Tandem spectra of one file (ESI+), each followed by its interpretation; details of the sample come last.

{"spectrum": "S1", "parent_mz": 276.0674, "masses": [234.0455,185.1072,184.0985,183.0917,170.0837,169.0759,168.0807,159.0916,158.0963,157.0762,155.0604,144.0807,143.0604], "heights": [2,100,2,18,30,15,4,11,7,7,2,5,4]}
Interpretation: No confident match or formula. Observed at 1667 s.

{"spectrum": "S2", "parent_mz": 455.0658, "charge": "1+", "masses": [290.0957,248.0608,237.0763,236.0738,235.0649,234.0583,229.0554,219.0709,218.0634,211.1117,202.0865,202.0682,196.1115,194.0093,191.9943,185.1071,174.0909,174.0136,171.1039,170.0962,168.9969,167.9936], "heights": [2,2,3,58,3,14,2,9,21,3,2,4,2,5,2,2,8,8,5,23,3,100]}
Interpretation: Unknown. Observed at 1673 s.

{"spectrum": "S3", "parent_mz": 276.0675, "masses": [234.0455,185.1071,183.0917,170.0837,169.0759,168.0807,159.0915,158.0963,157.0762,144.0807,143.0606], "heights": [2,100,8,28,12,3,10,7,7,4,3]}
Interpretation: No annotation. Observed at 1676 s.

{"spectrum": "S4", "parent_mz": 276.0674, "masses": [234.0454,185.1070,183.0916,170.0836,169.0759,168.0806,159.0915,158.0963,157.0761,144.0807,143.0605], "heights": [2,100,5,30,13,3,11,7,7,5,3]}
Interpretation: Unassigned. Observed at 1678 s.

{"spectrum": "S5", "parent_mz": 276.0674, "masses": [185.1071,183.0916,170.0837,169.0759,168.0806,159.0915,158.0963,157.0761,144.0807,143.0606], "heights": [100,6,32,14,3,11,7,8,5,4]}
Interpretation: Unassigned. Observed at 1679 s.

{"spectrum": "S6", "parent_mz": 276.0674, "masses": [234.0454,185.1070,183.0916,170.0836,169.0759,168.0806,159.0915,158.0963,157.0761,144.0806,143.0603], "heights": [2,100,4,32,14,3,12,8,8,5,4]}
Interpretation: Unassigned. Observed at 1683 s.

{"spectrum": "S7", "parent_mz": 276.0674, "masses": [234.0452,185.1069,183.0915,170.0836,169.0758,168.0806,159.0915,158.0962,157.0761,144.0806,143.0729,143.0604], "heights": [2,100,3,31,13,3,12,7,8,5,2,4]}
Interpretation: No annotation. Observed at 1684 s.

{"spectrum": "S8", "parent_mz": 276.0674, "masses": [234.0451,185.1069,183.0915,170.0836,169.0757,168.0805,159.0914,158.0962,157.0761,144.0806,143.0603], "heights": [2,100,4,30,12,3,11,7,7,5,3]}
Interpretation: Not annotated. Observed at 1686 s.

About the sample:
Source given for the study: environmental samples
Study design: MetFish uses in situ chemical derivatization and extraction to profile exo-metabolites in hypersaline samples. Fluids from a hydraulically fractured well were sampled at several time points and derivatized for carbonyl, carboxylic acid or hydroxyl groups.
Method: carbonyl derivatization
Project: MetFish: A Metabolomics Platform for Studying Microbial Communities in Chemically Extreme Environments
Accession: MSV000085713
